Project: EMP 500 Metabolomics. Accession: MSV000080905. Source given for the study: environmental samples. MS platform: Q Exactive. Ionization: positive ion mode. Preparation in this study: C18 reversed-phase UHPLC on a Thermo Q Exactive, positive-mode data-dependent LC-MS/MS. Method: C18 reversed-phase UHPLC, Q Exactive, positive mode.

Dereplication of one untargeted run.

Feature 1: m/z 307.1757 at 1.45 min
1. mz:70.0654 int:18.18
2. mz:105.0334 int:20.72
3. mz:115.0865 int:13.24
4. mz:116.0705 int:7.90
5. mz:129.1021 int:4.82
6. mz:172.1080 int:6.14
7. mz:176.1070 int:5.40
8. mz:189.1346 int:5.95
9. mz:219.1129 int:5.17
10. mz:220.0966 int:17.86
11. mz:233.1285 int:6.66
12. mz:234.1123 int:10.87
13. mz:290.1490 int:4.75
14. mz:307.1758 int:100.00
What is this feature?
C15H23N4O3+; most likely C15H22N4O3 as [M+H]+. No structure assigned.
Peak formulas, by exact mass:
- 70.0654 = C4H8N+
- 105.0334 = C7H5O+
- 115.0865 = C5H11N2O+
- 116.0705 = C5H10NO2+
- 129.1021 = C6H13N2O+
- 172.1080 = C7H14N3O2+
- 176.1070 = C11H14NO+
- 189.1346 = C7H17N4O2+
- 219.1129 = C12H15N2O2+ loss of C3H8N2O
- 220.0966 = C12H14NO3+ loss of C3H9N3
- 233.1285 = C13H17N2O2+ loss of C2H6N2O
- 234.1123 = C13H16NO3+ loss of C2H7N3
- 290.1490 = C15H20N3O3+ loss of NH3
- 307.1758 = C15H23N4O3+ precursor

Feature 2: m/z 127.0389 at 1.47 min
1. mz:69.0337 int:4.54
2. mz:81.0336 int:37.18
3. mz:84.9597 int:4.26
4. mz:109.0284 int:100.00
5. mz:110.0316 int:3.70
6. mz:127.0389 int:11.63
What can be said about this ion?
The ion is C6H7O3+.
Peak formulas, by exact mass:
- 69.0337 = C4H5O+ loss of C2H2O2
- 81.0336 = C5H5O+ loss of CH2O2
- 109.0284 = C6H5O2+ loss of H2O
- 127.0389 = C6H7O3+ precursor

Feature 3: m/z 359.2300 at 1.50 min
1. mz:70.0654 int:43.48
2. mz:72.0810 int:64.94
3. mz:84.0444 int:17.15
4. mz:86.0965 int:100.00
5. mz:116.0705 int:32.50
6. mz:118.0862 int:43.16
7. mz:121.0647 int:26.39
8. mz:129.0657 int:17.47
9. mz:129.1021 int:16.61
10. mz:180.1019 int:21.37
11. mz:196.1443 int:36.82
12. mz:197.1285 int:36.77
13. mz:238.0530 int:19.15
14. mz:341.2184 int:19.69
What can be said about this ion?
C16H31N4O5+; most likely C16H30N4O5 as [M+H]+. No structure assigned.
Ranked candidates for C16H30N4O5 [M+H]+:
- Gln-Leu-Val, CC(C)CC(NC(=O)C(N)CCC(N)=O)C(=O)NC(C(=O)O)C(C)C: 0.12
- Gln-Ile-Val, CCC(C)C(NC(=O)C(N)CCC(N)=O)C(=O)NC(C(=O)O)C(C)C: 0.08
- not listed: 0.80
Peak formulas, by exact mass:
- 70.0654 = C4H8N+
- 72.0810 = C4H10N+
- 84.0444 = C4H6NO+
- 86.0965 = C5H12N+
- 116.0705 = C5H10NO2+
- 118.0862 = C5H12NO2+
- 121.0647 = C8H9O+
- 129.0657 = C5H9N2O2+
- 129.1021 = C6H13N2O+
- 180.1019 = C10H14NO2+
- 196.1443 = C10H18N3O+
- 197.1285 = C10H17N2O2+
- 341.2184 = C16H29N4O4+ loss of H2O

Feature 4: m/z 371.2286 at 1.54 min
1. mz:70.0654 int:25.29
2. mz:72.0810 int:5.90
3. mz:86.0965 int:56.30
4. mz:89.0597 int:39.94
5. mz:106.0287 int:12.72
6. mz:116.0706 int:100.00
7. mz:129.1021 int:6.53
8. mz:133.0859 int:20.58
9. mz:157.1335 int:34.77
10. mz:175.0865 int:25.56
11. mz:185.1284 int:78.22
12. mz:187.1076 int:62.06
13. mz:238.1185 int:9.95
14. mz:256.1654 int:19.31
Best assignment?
C17H31N4O5+; most likely C17H30N4O5 as [M+H]+. No structure assigned. Class: Polypeptides.
Ranked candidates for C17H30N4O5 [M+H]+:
- Ala-Leu-Ala-Pro, CC(C)CC(NC(=O)C(C)N)C(=O)NC(C)C(=O)N1CCCC1C(=O)O: 0.15
- not listed: 0.85
Peak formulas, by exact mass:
- 70.0654 = C4H8N+
- 72.0810 = C4H10N+
- 86.0965 = C5H12N+
- 106.0287 = C6H4NO+
- 116.0706 = C5H10NO2+
- 129.1021 = C6H13N2O+
- 157.1335 = C8H17N2O+
- 175.0865 = C10H11N2O+
- 185.1284 = C9H17N2O2+
- 187.1076 = C8H15N2O3+
- 238.1185 = C11H16N3O3+
- 256.1654 = C12H22N3O3+

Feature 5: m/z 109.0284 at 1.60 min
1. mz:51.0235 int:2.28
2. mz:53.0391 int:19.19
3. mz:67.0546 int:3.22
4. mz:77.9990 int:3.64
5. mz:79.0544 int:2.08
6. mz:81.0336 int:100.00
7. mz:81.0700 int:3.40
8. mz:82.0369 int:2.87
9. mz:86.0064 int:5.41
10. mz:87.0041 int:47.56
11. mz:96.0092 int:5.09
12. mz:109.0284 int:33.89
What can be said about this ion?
The ion is C6H5O2+. May be an in-source fragment.
Peak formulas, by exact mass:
- 53.0391 = C4H5+ loss of C2O2
- 81.0336 = C5H5O+ loss of CO
- 109.0284 = C6H5O2+ precursor

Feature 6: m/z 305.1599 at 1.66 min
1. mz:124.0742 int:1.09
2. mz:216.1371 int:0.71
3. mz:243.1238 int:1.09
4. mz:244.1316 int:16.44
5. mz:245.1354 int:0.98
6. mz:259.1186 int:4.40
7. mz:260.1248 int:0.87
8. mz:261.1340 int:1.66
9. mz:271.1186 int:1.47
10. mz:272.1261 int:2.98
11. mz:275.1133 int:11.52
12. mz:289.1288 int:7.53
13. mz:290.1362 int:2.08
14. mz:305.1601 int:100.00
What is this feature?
C15H21N4O3+; most likely C15H20N4O3 as [M+H]+. No structure assigned.
Ranked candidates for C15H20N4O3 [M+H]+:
- COc1cc(Cc2c(C)nc(N)nc2N)cc(OC)c1OC: 0.20
- COc1cc(Nc2cc(N(C)C)ncn2)cc(OC)c1OC: 0.06
- CNc1ncc(Cc2cc(OC)c(OC)c(OC)c2)c(N)n1: 0.06
- not listed: 0.68
Peak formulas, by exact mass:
- 243.1238 = C13H15N4O+ loss of C2H6O2
- 259.1186 = C13H15N4O2+ loss of C2H6O
- 261.1340 = C13H17N4O2+ loss of C2H4O
- 271.1186 = C14H15N4O2+ loss of CH6O
- 272.1261 = C14H16N4O2+•
- 275.1133 = C13H15N4O3+ loss of C2H6
- 289.1288 = C14H17N4O3+ loss of CH4
- 290.1362 = C14H18N4O3+•
- 305.1601 = C15H21N4O3+ precursor

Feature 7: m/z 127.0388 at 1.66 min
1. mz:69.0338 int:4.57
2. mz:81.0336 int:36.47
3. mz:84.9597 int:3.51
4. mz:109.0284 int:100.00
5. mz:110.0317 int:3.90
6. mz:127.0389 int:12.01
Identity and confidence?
The ion is C6H7O3+.
Peak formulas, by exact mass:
- 69.0338 = C4H5O+ loss of C2H2O2
- 81.0336 = C5H5O+ loss of CH2O2
- 109.0284 = C6H5O2+ loss of H2O
- 127.0389 = C6H7O3+ precursor

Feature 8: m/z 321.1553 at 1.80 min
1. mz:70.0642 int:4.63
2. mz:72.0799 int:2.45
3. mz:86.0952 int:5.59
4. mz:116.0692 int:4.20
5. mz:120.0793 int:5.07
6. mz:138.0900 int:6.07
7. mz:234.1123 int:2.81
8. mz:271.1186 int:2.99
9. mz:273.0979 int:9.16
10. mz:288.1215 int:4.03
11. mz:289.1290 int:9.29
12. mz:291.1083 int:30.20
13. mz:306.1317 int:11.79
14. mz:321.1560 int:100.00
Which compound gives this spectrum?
C15H21N4O4+; most likely C15H20N4O4 as [M+H]+. No structure assigned.
Peak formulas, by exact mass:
- 70.0642 = C4H8N+
- 72.0799 = C4H10N+
- 138.0900 = C6H10N4+•
- 234.1123 = C13H16NO3+ loss of C2H5N3O
- 271.1186 = C14H15N4O2+ loss of CH6O2
- 273.0979 = C13H13N4O3+ loss of C2H8O
- 288.1215 = C14H16N4O3+•
- 289.1290 = C14H17N4O3+ loss of CH4O
- 291.1083 = C13H15N4O4+ loss of C2H6
- 306.1317 = C14H18N4O4+•
- 321.1560 = C15H21N4O4+ precursor

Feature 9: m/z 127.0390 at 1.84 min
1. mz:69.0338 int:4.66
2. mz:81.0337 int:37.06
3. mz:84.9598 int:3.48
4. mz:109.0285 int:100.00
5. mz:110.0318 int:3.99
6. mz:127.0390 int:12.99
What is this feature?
The ion is C6H7O3+.
Peak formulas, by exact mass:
- 69.0338 = C4H5O+ loss of C2H2O2
- 81.0337 = C5H5O+ loss of CH2O2
- 109.0285 = C6H5O2+ loss of H2O
- 127.0390 = C6H7O3+ precursor

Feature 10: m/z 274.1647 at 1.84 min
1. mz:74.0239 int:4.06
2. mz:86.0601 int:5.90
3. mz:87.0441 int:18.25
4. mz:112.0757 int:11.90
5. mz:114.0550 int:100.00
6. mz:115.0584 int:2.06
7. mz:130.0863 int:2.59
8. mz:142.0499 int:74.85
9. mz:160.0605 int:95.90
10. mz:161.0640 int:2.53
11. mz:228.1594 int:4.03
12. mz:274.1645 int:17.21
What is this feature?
C13H24NO5+; most likely C13H23NO5 as [M+H]+. No structure assigned. Class: Carboxylic acids and derivatives.
Ranked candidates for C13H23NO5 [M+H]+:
- CCCCCC(=O)CC(NCCCC(=O)O)C(=O)O (in silico): 0.21
- not listed: 0.79
Peak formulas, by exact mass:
- 74.0239 = C2H4NO2+
- 86.0601 = C4H8NO+
- 87.0441 = C4H7O2+
- 112.0757 = C6H10NO+
- 114.0550 = C5H8NO2+
- 142.0499 = C6H8NO3+
- 160.0605 = C6H10NO4+
- 228.1594 = C12H22NO3+ loss of CH2O2
- 274.1645 = C13H24NO5+ precursor

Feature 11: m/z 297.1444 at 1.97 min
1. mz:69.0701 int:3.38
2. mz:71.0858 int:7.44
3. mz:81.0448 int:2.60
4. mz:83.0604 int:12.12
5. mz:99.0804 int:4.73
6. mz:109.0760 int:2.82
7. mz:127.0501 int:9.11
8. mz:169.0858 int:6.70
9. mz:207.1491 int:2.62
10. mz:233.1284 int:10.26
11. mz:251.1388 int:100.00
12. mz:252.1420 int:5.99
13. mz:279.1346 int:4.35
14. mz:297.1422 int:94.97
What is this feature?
Unassigned.

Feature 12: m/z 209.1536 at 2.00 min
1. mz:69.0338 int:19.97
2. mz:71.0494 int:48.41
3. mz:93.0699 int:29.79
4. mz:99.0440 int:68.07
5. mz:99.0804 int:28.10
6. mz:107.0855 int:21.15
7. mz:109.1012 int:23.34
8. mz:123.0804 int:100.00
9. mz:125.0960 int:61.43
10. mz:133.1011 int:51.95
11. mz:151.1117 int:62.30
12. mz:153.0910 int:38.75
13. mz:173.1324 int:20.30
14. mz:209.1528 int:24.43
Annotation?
The ion is C13H21O2+.
Peak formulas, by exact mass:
- 69.0338 = C4H5O+
- 71.0494 = C4H7O+
- 93.0699 = C7H9+
- 99.0440 = C5H7O2+
- 99.0804 = C6H11O+
- 107.0855 = C8H11+
- 109.1012 = C8H13+
- 123.0804 = C8H11O+ loss of C5H10O
- 125.0960 = C8H13O+ loss of C5H8O
- 133.1011 = C10H13+ loss of C3H8O2
- 151.1117 = C10H15O+ loss of C3H6O
- 153.0910 = C9H13O2+ loss of C4H8
- 173.1324 = C13H17+ loss of 2 H2O
- 209.1528 = C13H21O2+ precursor
